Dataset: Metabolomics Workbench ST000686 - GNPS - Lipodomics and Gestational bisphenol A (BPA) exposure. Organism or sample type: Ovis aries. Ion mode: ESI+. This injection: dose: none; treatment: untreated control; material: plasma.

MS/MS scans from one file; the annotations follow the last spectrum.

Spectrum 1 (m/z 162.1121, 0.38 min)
57.0353 (2), 58.0676 (3), 59.0754 (1), 60.0825 (10), 80.9480 (2), 85.0288 (10, C4H5O2+ (loss of C3H11NO)), 102.0914 (9, C5H12NO+ (loss of C2H4O2)), 103.0388 (15, C4H7O3+ (loss of C3H9N)), 120.9661 (2), 162.1120 (100, C7H16NO3+ precursor)
Spectrum 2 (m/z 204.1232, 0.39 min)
60.0810 (4, C3H10N+), 60.0884 (4), 80.9471 (12), 85.0276 (73, C4H5O2+), 120.9656 (15), 121.9684 (4), 144.1009 (4, C7H14NO2+ (loss of C2H4O2)), 145.0501 (11, C6H9O4+ (loss of C3H9N)), 162.9491 (3), 204.1224 (100, C9H18NO4+ precursor)
Spectrum 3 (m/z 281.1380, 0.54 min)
61.0303 (3), 69.0341 (16, C4H5O+), 83.0494 (4, C5H7O+), 85.0291 (6, C4H5O2+), 91.0533 (8, C7H7+), 105.0690 (4, C8H9+), 107.0853 (35, C8H11+), 119.0842 (6, C9H11+), 129.0535 (9, C6H9O3+), 133.0663 (4), 135.0793 (100, C9H11O+), 147.0643 (10, C6H11O4+), 149.0216 (4), 150.0260 (5), 151.0266 (6), 281.1367 (51, C15H21O5+ precursor)
Spectrum 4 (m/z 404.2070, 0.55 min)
69.0342 (3), 93.0699 (4), 105.0691 (46, C8H9+), 121.0637 (41, C8H9O+), 129.0531 (6, C6H9O3+), 147.0636 (9), 267.1219 (20, C14H19O5+), 281.1020 (3), 369.1687 (3), 387.1807 (100, C22H27O6+ (loss of NH3)), 404.2068 (17, C22H30NO6+ precursor)
Spectrum 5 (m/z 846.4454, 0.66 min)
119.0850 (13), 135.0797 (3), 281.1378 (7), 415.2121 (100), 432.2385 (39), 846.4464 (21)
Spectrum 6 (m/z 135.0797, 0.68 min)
65.0397 (31, C5H5+ (loss of C4H6O)), 77.0391 (6, C6H5+ (loss of C3H6O)), 79.0548 (8, C6H7+ (loss of C3H4O)), 91.0539 (100, C7H7+ (loss of C2H4O)), 105.0696 (26, C8H9+ (loss of CH2O)), 107.0853 (72, C8H11+ (loss of CO)), 135.0798 (49, C9H11O+ precursor)
Spectrum 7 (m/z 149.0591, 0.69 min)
51.0257 (6), 53.0399 (4), 65.0397 (13, C5H5+ (loss of C4H4O2)), 77.0391 (40, C6H5+ (loss of C3H4O2)), 93.0333 (3, C6H5O+ (loss of C3H4O)), 105.0330 (63, C7H5O+ (loss of C2H4O)), 121.0278 (15, C7H5O2+ (loss of C2H4)), 149.0587 (100, C9H9O2+ precursor)
Spectrum 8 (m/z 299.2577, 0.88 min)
57.0717 (5), 69.0695 (7, C5H9+), 81.0711 (9, C6H9+), 83.0881 (8), 95.0852 (8, C7H11+), 109.1021 (6, C8H13+), 119.0841 (6, C9H11+), 121.1019 (7, C9H13+), 123.1161 (7, C9H15+), 129.0558 (5), 130.9373 (22), 133.1017 (9, C10H13+), 135.0797 (11, C9H11O+), 135.1152 (5), 147.1161 (6, C11H15+), 161.1298 (6), 186.9999 (35), 189.1617 (5), 239.1371 (5), 243.0634 (11), 245.2263 (10, C18H29+ (loss of 3 H2O)), 249.1856 (15), 253.2534 (7, C17H33O+ (loss of CH2O2)), 263.2372 (24, C18H31O+ (loss of 2 H2O)), 267.1943 (15), 281.2484 (100, C18H33O2+ (loss of H2O)), 282.1443 (5), 299.2585 (50, C18H35O3+ precursor)
Spectrum 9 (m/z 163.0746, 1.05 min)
51.0253 (5), 53.0478 (4), 77.0395 (51, C6H5+ (loss of C4H6O2)), 103.1007 (3), 105.0333 (100, C7H5O+ (loss of C3H6O)), 163.0741 (89, C10H11O2+ precursor)
Spectrum 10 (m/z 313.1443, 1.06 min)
91.0548 (85, C7H7+), 149.0227 (100, C8H5O3+), 205.0849 (20, C12H13O3+), 313.1429 (12, C19H21O4+ precursor)
Spectrum 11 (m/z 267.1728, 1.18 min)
98.9844 (100, H4O4P+), 155.0464 (31, C4H12O4P+), 211.1081 (19, C8H20O4P+ (loss of C4H8)), 267.1710 (29, C12H28O4P+ precursor)
Spectrum 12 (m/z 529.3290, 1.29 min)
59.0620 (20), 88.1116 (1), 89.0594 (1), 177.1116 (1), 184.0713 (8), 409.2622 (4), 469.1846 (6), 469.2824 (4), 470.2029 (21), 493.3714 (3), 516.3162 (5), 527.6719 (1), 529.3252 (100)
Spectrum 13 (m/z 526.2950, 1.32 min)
104.1062 (8), 133.1017 (3), 161.0192 (7), 163.0150 (4), 181.0263 (3), 287.2581 (3), 327.1979 (3), 337.2744 (23, C21H37O3+), 343.2772 (11), 385.2741 (42, C25H37O3+), 423.1898 (6, C22H32O6P+), 423.2434 (11), 467.2731 (100), 508.2819 (10, C27H43NO6P+ (loss of H2O)), 526.2967 (93, C27H45NO7P+ precursor)
Spectrum 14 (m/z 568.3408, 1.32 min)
86.0966 (1), 104.1069 (7, C5H14NO+), 124.9991 (1, C2H6O4P+), 184.0727 (31, C5H15NO4P+), 509.2547 (3), 550.3290 (12, C30H49NO6P+ (loss of H2O)), 566.5232 (1), 568.3402 (100, C30H51NO7P+ precursor)
Spectrum 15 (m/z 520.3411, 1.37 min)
86.0969 (3, C5H12N+), 104.1073 (16, C5H14NO+), 124.9994 (4, C2H6O4P+), 184.0729 (68, C5H15NO4P+), 258.1097 (2), 337.2733 (3, C21H37O3+), 502.3298 (27, C26H49NO6P+ (loss of H2O)), 518.6721 (2), 520.3396 (100, C26H51NO7P+ precursor)
Spectrum 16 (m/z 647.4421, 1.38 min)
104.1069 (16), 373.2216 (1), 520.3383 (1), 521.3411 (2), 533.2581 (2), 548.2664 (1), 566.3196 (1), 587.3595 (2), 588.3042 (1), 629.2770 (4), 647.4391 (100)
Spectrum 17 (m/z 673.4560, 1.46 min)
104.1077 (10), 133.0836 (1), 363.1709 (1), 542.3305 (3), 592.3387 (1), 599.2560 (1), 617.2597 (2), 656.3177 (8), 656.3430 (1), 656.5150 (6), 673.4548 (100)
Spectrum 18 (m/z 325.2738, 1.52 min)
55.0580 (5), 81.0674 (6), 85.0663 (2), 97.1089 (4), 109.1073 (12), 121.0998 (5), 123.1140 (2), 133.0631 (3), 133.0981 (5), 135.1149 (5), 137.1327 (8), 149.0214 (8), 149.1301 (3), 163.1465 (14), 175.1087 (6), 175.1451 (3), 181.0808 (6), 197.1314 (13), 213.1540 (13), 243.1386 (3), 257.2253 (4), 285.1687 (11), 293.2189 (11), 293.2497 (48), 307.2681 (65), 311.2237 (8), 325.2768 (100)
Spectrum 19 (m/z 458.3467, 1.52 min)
89.0591 (9), 119.0849 (7, C9H11+), 121.0639 (7, C8H9O+), 133.0846 (8), 165.0896 (17, C10H13O2+), 209.1188 (6), 315.1795 (55, C16H27O6+), 441.2248 (3), 441.3213 (92, C25H45O6+ (loss of NH3)), 458.3470 (100, C25H48NO6+ precursor)
Spectrum 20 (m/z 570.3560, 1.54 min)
86.0965 (1), 104.1068 (6, C5H14NO+), 124.9990 (1, C2H6O4P+), 184.0729 (29, C5H15NO4P+), 552.3459 (11, C30H51NO6P+ (loss of H2O)), 568.5209 (1), 570.3568 (100, C30H53NO7P+ precursor)
Spectrum 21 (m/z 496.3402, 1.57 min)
86.0977 (4), 104.1080 (16, C5H14NO+), 125.0000 (7, C2H6O4P+), 184.0734 (100, C5H15NO4P+), 313.2748 (5, C19H37O3+), 478.3310 (28, C24H49NO6P+ (loss of H2O)), 496.3411 (89, C24H51NO7P+ precursor)
Spectrum 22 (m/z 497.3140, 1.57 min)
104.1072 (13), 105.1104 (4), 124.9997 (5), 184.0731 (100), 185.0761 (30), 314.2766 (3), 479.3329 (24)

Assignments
1 (162.1121): The ion is C7H16NO3+. Confidence 0.92.
2 (204.1232): The ion is C9H18NO4+. Confidence 1.00.
3 (281.1380): The ion is C15H21O5+.
4 (404.2070): C22H30NO6+; most likely C22H26O6 as [M+NH4]+. No structure assigned.
Candidates for C22H26O6 [M+NH4]+, with the chance of each: Cc1ccc(C2OC3COC(c4ccc(C)cc4)OC3C(C(O)CO)O2)cc1: 47%; Cc1cccc(C2OC3COC(c4cccc(C)c4)OC3C(C(O)CO)O2)c1: 6%; Cc1ccccc1C1OC2COC(c3ccccc3C)OC2C(C(O)CO)O1: 5%; Cc1ccc(C2OCC(C3OC(c4ccc(C)cc4)OC3C(O)CO)O2)cc1: 4%; other: 38%
5 (846.4454): Not annotated.
6 (135.0797): The ion is C9H11O+.
7 (149.0591): The ion is C9H9O2+.
Candidates, with the chance of each: 2-Hydroxyethyl benzoate, O=C(OCCO)c1ccccc1 as [M+H-H2O]+: 39%; 2-phenyl-1,3-dioxolan-2-ol, OC1(c2ccccc2)OCCO1 as [M+H-H2O]+: 6%; Vinyl benzoate, C=COC(=O)c1ccccc1 as [M+H]+: 6%; Cinnamic acid, O=C(O)C=Cc1ccccc1 as [M+H]+: 4%; other: 45%
8 (299.2577): C18H35O3+; most likely C18H34O3 as [M+H]+. No structure assigned.
Candidates for C18H34O3 [M+H]+, with the chance of each: 10-Oxooctadecanoic acid, CCCCCCCCC(=O)CCCCCCCCC(=O)O: 16%; FA 18:1+1O, CCCCCCCCC1OC1CCCCCCCC(=O)O: 7%; 9-Oxooctadecanoic acid, CCCCCCCCCC(=O)CCCCCCCC(=O)O: 4%; 8-oxo-octadecanoic acid, CCCCCCCCCCC(=O)CCCCCCC(=O)O: 4%; other: 69%
9 (163.0746): The ion is C10H11O2+.
Candidates, with the chance of each: Allyl benzoate, C=CCOC(=O)c1ccccc1 as [M+H]+: 32%; Benzoylacetone, CC(=O)CC(=O)c1ccccc1 as [M+H]+: 7%; cyclopropyl benzoate, O=C(OC1CC1)c1ccccc1 as [M+H]+: 4%; 3-hydroxypropyl benzoate, O=C(OCCCO)c1ccccc1 as [M+H-H2O]+: 3%; 2-hydroxypropyl benzoate, CC(O)COC(=O)c1ccccc1 as [M+H-H2O]+: 3%; other: 51%
10 (313.1443): The ion is C19H21O4+. Likely class: Benzene and substituted derivatives. Confidence 1.00.
11 (267.1728): C12H27O4P, seen as [M+H]+; assigned to Tributyl phosphate, CCCCOP(=O)(OCCCC)OCCCC. Confidence 0.92.
Candidates for C12H27O4P [M+H]+, with the chance of each: Tributyl phosphate, CCCCOP(=O)(OCCCC)OCCCC: 92%; other: 8%
12 (529.3290): No confident match or formula.
13 (526.2950): Level 3: LPE 22:6 | C27H44NO7P | [M+H]+.
14 (568.3408): lysophosphatidylcholine; LPC 22:6; C30H50NO7P; [M+H]+.
15 (520.3411): Lipid: LPC 18:2 (C26H50NO7P, [M+H]+).
16 (647.4421): Unknown.
17 (673.4560): Unassigned.
18 (325.2738): No confident match or formula.
19 (458.3467): C25H48NO6+; most likely C25H44O6 as [M+NH4]+. No structure assigned.
Candidates for C25H44O6 [M+NH4]+, with the chance of each: CCCCCCC(C)(C)c1ccc(OCCOCCOCCOCCOCCO)cc1: 50%; CCCCCCCCCc1ccc(OCCOCCOCCOCCOCCO)cc1: 6%; CCC(C)CCC(CC)c1ccc(OCCOCCOCCOCCOCCO)cc1: 4%; CCCCCC(C)(CC)c1ccc(OCCOCCOCCOCCOCCO)cc1: 4%; other: 36%
20 (570.3560): Lipid: LPC 22:5 (C30H52NO7P, [M+H]+).
21 (496.3402): Fragments are those of a lysophosphatidylcholine. Mass fits LPC 16:0, C24H50NO7P, as [M+H]+. The spectrum gives chain length, not branching or attachment site.
22 (497.3140): No confident match or formula.
